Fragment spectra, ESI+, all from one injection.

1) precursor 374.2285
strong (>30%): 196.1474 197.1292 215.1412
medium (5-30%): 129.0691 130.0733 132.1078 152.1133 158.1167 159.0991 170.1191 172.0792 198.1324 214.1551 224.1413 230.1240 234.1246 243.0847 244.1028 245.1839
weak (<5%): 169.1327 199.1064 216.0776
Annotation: C17H32N3O6+; most likely C17H31N3O6 as [M+H]+. No structure assigned. Confidence 0.91. Elutes at 2.8 min.
Annotated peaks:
243.0847: C9H13N3O5+•
224.1413: C11H18N3O2+
215.1412: C10H19N2O3+
214.1551: C10H20N3O2+
197.1292: C10H17N2O2+
170.1191: C9H16NO2+

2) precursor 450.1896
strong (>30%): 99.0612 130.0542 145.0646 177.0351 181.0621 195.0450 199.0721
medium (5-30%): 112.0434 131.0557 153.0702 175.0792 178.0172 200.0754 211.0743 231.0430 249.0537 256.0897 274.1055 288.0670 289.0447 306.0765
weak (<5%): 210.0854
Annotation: C18H32N3O8S+; most likely C18H31N3O8S as [M+H]+. No structure assigned. Confidence 0.98. Elutes at 2.8 min.
Annotated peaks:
306.0765: C10H16N3O6S+
288.0670: C10H14N3O5S+
274.1055: C10H16N3O6+
249.0537: C8H13N2O5S+
211.0743: C6H15N2O4S+
199.0721: C8H11N2O4+
181.0621: C8H9N2O3+
178.0172: C5H8NO4S+
175.0792: C8H15O2S+
145.0646: C10H9O+
130.0542: C8H6N2+•

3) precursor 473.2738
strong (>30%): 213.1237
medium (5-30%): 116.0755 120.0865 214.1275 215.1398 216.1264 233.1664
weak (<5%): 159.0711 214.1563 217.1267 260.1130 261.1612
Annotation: C25H37N4O5+; most likely C25H36N4O5 as [M+H]+. No structure assigned. Confidence 0.93. Elutes at 3.0 min.
Annotated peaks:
233.1664: C14H21N2O+
215.1398: C10H19N2O3+
213.1237: C10H17N2O3+
Possible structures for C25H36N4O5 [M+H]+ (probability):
Ile-Phe-Pro-Pro, CCC(C)C(N)C(=O)NC(Cc1ccccc1)C(=O)N1CCCC1C(=O)N1CCCC1C(=O)O 11%
CCC(C)C(NC(=O)C(N)Cc1ccccc1)C(=O)N1CCCC1C(=O)N1CCCC1C(=O)O (in silico) 11%
CC(C)CC(NC(=O)C(N)Cc1ccccc1)C(=O)N1CCCC1C(=O)N1CCCC1C(=O)O (in silico) 9%
something else 69%

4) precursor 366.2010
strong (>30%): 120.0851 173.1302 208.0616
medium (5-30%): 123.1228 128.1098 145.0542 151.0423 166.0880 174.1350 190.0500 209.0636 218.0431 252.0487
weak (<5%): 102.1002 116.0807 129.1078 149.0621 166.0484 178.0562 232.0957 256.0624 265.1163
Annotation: C18H28N3O5+; most likely C18H27N3O5 as [M+H]+. No structure assigned. Confidence 0.95. Elutes at 3.1 min.
Annotated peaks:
232.0957: C8H14N3O5+
208.0616: C10H10NO4+
190.0500: C10H8NO3+
173.1302: C8H17N2O2+
166.0880: C9H12NO2+
Possible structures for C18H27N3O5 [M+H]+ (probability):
Leu-Ser-Phe, CC(C)CC(N)C(=O)NC(CO)C(=O)NC(Cc1ccccc1)C(=O)O 5%
Ser-Leu-Phe, CC(C)CC(NC(=O)C(N)CO)C(=O)NC(Cc1ccccc1)C(=O)O 4%
Val-Thr-Phe, CC(C)C(N)C(=O)NC(C(=O)NC(Cc1ccccc1)C(=O)O)C(C)O 3%
something else 88%

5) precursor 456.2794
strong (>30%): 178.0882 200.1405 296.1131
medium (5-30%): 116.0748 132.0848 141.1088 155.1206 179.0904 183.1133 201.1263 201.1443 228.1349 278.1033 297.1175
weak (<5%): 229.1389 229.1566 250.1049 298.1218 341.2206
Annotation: C21H38N5O6+; most likely C21H37N5O6 as [M+H]+. No structure assigned. Confidence 0.92. Elutes at 3.1 min.
Annotated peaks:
229.1566: C11H21N2O3+
228.1349: C10H18N3O3+
200.1405: C9H18N3O2+
183.1133: C9H15N2O2+
178.0882: C10H12NO2+

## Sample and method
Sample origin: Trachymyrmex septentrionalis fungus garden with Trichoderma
Acquired on: impact
Preparation in this study: DCM:MeOH 2:1 extraction; UltiMate 3000 UPLC, Kinetex 1.7 um C18 column (50x2.1 mm), Maxis Q-TOF (Bruker) ESI positive MS/MS.
Material: fungus garden
Extract: dichloromethane-methanol 2:1
Study: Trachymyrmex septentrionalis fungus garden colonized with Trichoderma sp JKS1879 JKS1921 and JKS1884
Tags: Fungus garden, Trichoderma
